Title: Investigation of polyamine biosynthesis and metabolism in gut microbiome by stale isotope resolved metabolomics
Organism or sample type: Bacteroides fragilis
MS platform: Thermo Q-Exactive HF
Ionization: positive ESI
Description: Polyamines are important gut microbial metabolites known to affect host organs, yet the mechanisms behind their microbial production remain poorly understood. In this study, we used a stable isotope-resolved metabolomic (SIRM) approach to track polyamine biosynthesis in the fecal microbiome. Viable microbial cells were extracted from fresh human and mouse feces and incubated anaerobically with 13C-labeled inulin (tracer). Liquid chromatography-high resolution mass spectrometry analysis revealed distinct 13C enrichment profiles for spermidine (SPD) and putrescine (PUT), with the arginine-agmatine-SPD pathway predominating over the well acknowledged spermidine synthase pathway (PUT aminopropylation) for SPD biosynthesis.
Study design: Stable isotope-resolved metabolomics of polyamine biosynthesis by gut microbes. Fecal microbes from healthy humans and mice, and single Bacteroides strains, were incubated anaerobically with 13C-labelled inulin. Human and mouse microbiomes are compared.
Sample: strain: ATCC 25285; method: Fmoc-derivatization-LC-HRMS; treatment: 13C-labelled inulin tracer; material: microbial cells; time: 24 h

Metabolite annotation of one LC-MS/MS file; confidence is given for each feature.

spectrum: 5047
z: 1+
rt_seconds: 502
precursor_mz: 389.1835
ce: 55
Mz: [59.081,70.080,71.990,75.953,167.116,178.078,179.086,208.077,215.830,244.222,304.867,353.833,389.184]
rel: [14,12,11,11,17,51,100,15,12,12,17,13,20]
annotation: [null,null,null,null,"C7H16N2NaO+","C14H10+•","C14H11+","C14H10NO+",null,null,null,null,"C22H26N2NaO3+ precursor"]
Assignment: C22H26N2NaO3+; most likely C22H26N2O3 as [M+Na]+. No structure assigned. Another ion of the same compound would help confirm this.

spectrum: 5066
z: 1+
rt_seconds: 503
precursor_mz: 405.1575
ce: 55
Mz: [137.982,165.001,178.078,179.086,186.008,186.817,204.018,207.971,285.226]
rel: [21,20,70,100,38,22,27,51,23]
annotation: [null,null,"C14H10+•","C14H11+",null,null,null,null,null]
Assignment: C22H26KN2O3+; most likely C22H26N2O3 as [M+K]+. No structure assigned. Likely class: Fluorenes. Another ion of the same compound would help confirm this.

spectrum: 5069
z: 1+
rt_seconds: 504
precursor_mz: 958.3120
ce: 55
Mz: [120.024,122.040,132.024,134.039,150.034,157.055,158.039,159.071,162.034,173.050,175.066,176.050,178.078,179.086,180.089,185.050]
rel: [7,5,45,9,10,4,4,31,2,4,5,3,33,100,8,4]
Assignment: Unassigned.

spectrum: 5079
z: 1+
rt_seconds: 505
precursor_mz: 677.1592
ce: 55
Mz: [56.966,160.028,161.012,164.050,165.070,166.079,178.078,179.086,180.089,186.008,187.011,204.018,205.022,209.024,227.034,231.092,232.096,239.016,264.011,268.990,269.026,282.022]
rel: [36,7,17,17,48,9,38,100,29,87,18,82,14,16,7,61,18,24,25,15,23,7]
annotation: [null,null,null,null,"C13H9+","C8H9FN3+","C9H9FN3+","C14H11+",null,null,null,null,null,null,null,"C16H11N2+",null,null,null,null,null,null]
Assignment: Formula C26H25FN8O13 ([M+H]+), rings plus double bonds: 18. No structure assigned.

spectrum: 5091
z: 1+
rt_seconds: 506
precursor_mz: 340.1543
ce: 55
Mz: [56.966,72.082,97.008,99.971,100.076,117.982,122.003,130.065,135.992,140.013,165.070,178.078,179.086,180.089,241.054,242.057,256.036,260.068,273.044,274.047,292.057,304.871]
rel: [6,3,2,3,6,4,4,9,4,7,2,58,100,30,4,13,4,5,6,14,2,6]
annotation: [null,null,null,null,"C5H10NO+",null,null,"C9H8N+",null,null,null,"C14H10+•","C14H11+",null,null,null,null,null,null,null,null,null]
Assignment: Composition C20H22NO4+; not identified further. Likely class: Fluorenes.

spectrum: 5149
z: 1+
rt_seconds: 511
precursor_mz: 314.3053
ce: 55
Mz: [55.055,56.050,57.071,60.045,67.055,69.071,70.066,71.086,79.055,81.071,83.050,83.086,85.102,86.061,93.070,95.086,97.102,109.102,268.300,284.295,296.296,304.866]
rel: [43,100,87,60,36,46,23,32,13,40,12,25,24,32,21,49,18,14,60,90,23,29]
annotation: ["C4H7+","C3H6N+","C4H9+","C2H6NO+","C5H7+","C5H9+","C4H8N+","C5H11+","C6H7+","C6H9+","C5H7O+","C6H11+","C6H13+","C4H8NO+","C7H9+","C7H11+","C7H13+","C8H13+",null,null,"C19H38NO+ (loss of H2O)",null]
Assignment: Composition C19H40NO2+; not identified further.

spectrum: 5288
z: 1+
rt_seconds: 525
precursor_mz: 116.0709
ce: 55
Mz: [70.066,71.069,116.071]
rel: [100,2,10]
annotation: ["C4H8N+ pyrrolinium (proline/pyrrolidine immonium)",null,"C5H10NO2+ precursor"]
Assignment: C5H9NO2, seen as [M+H]+; assigned to Proline, O=C(O)C1CCCN1. Likely class: Carboxylic acids and derivatives.
Structure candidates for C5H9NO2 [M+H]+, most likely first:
Proline, O=C(O)C1CCCN1 (0.92)
other (0.08)

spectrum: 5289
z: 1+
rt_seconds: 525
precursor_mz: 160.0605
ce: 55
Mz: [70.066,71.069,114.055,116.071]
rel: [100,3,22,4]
annotation: ["C4H8N+ (loss of C2H2O4)",null,"C5H8NO2+ (loss of CH2O2)","C5H10NO2+ (loss of CO2)"]
Assignment: C6H10NO4+; most likely C6H9NO4 as [M+H]+. No structure assigned.
Structure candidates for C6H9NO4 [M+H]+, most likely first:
pyrrolidine-1,2-dicarboxylic acid, O=C(O)C1CCCN1C(=O)O (0.43)
O=COC(=O)OC1CCCN1 (in silico) (0.03)
other (0.54)

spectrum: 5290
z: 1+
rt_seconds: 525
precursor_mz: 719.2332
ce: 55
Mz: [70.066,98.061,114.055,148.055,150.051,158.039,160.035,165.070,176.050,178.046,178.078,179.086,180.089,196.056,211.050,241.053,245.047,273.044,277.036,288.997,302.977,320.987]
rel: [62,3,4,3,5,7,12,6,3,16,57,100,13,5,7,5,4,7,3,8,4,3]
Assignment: No confident match or formula.

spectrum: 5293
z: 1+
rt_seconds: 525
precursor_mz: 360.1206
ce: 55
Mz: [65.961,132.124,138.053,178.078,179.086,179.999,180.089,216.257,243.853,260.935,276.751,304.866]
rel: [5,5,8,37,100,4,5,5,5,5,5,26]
annotation: [null,null,"C5H9NNaO2+","C14H10+•","C14H11+",null,null,null,null,null,null,null]
Assignment: C20H19NNaO4+; most likely C20H19NO4 as [M+Na]+. No structure assigned. Likely class: Fluorenes. Another ion of the same compound would help confirm this.

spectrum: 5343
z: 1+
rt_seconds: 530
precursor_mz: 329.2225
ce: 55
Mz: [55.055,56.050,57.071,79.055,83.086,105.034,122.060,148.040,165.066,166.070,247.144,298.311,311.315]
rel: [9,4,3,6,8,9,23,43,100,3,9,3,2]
annotation: ["C4H7+","C3H6N+",null,"C6H7+","C6H11+","C7H5O+","C7H8NO+","C8H6NO2+","C8H9N2O2+",null,"C14H19N2O2+ (loss of C6H10)",null,null]
Assignment: C20H29N2O2+; most likely C20H28N2O2 as [M+H]+. No structure assigned.
Structure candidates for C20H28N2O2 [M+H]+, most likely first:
4-N,4-N-dicyclohexylbenzene-1,4-dicarboxamide, NC(=O)c1ccc(C(=O)N(C2CCCCC2)C2CCCCC2)cc1 (0.09)
3-N,3-N-dicyclohexylbenzene-1,3-dicarboxamide, NC(=O)c1cccc(C(=O)N(C2CCCCC2)C2CCCCC2)c1 (0.09)
other (0.82)

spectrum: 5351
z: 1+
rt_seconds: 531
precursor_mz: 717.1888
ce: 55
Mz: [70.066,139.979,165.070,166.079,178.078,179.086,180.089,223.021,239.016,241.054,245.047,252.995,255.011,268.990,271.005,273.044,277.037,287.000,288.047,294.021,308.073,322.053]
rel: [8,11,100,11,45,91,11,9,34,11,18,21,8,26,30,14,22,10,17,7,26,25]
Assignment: No annotation.

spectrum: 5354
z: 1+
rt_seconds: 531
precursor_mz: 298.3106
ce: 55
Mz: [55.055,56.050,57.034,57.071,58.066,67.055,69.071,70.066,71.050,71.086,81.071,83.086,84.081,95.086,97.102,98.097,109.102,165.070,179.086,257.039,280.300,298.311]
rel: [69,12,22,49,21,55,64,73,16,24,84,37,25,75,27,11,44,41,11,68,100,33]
annotation: ["C4H7+","C3H6N+","C3H5O+","C4H9+","C3H8N+","C5H7+","C5H9+","C4H8N+","C4H7O+","C5H11+","C6H9+","C6H11+","C5H10N+","C7H11+","C7H13+","C6H12N+","C8H13+",null,null,null,"C19H38N+ (loss of H2O)","C19H40NO+ precursor"]
Assignment: Composition C19H40NO+; not identified further.

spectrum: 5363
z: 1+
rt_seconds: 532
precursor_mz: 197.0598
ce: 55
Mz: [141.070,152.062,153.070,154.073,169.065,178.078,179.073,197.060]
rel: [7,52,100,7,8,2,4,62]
annotation: ["C11H9+ (loss of C2O2)","C12H8+•","C12H9+ (loss of CO2)",null,"C12H9O+ (loss of CO)",null,null,"C13H9O2+ precursor"]
Assignment: C13H9O2+; most likely C13H8O2 as [M+H]+. No structure assigned.
Structure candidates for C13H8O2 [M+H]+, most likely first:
6H-benzo[c]chromen-6-one, O=c1oc2ccccc2c2ccccc12 (0.47)
C=c1oc(=O)c2cccc3cccc1c32 (0.06)
other (0.47)

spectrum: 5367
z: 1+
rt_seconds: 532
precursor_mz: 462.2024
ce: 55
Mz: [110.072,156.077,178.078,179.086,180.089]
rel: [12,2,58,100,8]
annotation: ["C5H8N3+",null,"C14H10+•","C14H11+",null]
Assignment: Composition C26H28N3O5+; not identified further. Another ion of the same compound would help confirm this.

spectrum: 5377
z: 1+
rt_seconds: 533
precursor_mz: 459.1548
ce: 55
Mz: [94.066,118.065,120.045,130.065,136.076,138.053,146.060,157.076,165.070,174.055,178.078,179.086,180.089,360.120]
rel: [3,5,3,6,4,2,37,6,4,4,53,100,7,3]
annotation: [null,"C8H8N+",null,"C9H8N+",null,null,"C9H8NO+","C10H9N2+",null,"C10H8NO2+","C14H10+•","C14H11+",null,null]
Assignment: C26H23N2O6+; most likely C26H22N2O6 as [M+H]+. No structure assigned.
Structure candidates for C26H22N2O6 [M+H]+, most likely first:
O=CNc1ccccc1C(=O)CC(NC(=O)OCC1c2ccccc2-c2ccccc21)C(=O)O (0.12)
other (0.88)

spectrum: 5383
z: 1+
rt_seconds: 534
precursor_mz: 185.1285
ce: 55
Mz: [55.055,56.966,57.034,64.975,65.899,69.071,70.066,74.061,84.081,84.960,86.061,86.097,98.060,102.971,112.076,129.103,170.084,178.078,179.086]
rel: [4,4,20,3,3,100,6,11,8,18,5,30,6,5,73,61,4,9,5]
annotation: [null,null,"C3H5O+",null,null,"C5H9+","C4H8N+","C3H8NO+","C5H10N+",null,"C4H8NO+ (loss of C5H9NO)","C5H12N+ (loss of C4H5NO2)","C5H8NO+ (loss of C4H9NO)",null,"C6H10NO+ (loss of C3H7NO)","C6H13N2O+ (loss of C3H4O)",null,null,null]
Assignment: Composition C9H17N2O2+; not identified further.

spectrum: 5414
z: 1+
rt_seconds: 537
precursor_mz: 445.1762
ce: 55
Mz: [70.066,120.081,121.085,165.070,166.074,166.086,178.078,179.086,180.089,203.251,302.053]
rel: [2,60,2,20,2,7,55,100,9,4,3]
annotation: [null,"C8H10N+",null,"C13H9+",null,"C9H12NO2+","C14H10+•","C14H11+",null,null,null]
Assignment: C26H25N2O5+; most likely C26H24N2O5 as [M+H]+. No structure assigned. Likely class: Carboxylic acids and derivatives.
Structure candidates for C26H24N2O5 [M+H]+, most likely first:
O=C(CNC(=O)OCC1c2ccccc2-c2ccccc21)NC(Cc1ccccc1)C(=O)O (0.44)
O=C(O)CNC(=O)C(Cc1ccccc1)NC(=O)OCC1c2ccccc2-c2ccccc21 (0.05)
other (0.51)

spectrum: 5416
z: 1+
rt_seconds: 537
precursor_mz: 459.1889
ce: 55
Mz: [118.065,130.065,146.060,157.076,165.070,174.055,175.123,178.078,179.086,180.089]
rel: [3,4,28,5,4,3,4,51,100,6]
annotation: [null,"C9H8N+","C9H8NO+","C10H9N2+",null,null,null,"C14H10+•","C14H11+",null]
Assignment: C25H28N2NaO5+; most likely C25H28N2O5 as [M+Na]+. No structure assigned. Another ion of the same compound would help confirm this.

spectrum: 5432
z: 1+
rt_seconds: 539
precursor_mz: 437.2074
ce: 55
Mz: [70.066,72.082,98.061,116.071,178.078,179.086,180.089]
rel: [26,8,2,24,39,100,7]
annotation: ["C4H8N+","C4H10N+",null,"C5H10NO2+","C14H10+•","C14H11+",null]
Assignment: C25H29N2O5+; most likely C25H28N2O5 as [M+H]+. No structure assigned.
Structure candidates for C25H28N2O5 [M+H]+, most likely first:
CC(C)C(NC(=O)OCC1c2ccccc2-c2ccccc21)C(=O)N1CCCC1C(=O)O (0.33)
CC(C)C(NC(=O)C1CCCN1C(=O)OCC1c2ccccc2-c2ccccc21)C(=O)O (0.09)
other (0.58)

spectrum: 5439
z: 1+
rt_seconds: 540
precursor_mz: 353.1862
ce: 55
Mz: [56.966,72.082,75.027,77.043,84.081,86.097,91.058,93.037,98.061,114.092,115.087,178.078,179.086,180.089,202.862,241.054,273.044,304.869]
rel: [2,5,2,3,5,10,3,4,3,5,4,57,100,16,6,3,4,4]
annotation: [null,"C4H10N+",null,null,"C5H10N+","C5H12N+",null,null,null,"C6H12NO+","C5H11N2O+","C14H10+•","C14H11+",null,null,null,null,null]
Assignment: C21H25N2O3+; most likely C21H24N2O3 as [M+H]+. No structure assigned. Likely class: Fluorenes.
Structure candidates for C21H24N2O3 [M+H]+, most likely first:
CC(=O)NCCCCNC(=O)OCC1c2ccccc2-c2ccccc21 (in silico) (0.22)
other (0.78)

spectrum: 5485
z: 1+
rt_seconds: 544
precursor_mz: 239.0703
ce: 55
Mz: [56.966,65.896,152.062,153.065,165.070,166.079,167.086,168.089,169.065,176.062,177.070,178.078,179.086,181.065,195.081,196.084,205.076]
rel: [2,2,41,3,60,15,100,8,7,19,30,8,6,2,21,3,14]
annotation: [null,null,"C12H8+•",null,"C13H9+ (loss of C2H2O3)","C13H10+•","C13H11+ (loss of C2O3)",null,"C12H9O+ (loss of C3H2O2)","C14H8+•","C14H9+ (loss of CH2O3)",null,null,null,"C14H11O+ (loss of CO2)",null,null]
Assignment: C15H11O3+; most likely C15H10O3 as [M+H]+. No structure assigned.

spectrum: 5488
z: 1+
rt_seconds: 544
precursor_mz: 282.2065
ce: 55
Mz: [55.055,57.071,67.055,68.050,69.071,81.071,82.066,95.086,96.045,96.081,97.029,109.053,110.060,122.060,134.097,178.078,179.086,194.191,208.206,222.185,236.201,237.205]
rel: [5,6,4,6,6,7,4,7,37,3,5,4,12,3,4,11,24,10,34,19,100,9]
annotation: ["C4H7+","C4H9+",null,"C4H6N+","C5H9+","C6H9+",null,"C7H11+","C5H6NO+",null,"C5H5O2+",null,"C6H8NO+",null,null,null,null,"C13H24N+ (loss of C3H4O3)","C14H26N+ (loss of C2H2O3)","C14H24NO+ (loss of C2H4O2)","C15H26NO+ (loss of CH2O2)",null]
Assignment: Composition C16H28NO3+; not identified further.

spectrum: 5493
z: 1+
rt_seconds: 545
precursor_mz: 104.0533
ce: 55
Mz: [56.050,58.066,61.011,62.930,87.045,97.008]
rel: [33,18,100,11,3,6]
annotation: ["C3H6N+ (loss of CH4S)","C3H8N+ (loss of CH2S)","C2H5S+ (loss of C2H5N)",null,null,null]
Assignment: C4H10NS+; most likely C4H9NS as [M+H]+. No structure assigned.
Structure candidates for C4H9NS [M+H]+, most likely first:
CSCCC=N (in silico) (0.17)
1-(methylsulfanylmethyl)aziridine, CSCN1CC1 (0.10)
N-(methylsulfanylmethyl)ethenamine, C=CNCSC (0.05)
other (0.68)

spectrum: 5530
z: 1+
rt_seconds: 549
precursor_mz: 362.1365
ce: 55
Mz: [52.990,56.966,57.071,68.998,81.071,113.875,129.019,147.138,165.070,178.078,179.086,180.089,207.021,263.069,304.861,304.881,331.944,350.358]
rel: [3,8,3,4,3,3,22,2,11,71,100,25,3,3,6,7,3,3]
annotation: [null,null,null,"C3HO2+",null,null,"C5H5O4+",null,"C13H9+","C14H10+•","C14H11+",null,null,null,null,null,null,null]
Assignment: Composition C20H21NNaO4+; not identified further. Another ion of the same compound would help confirm this.
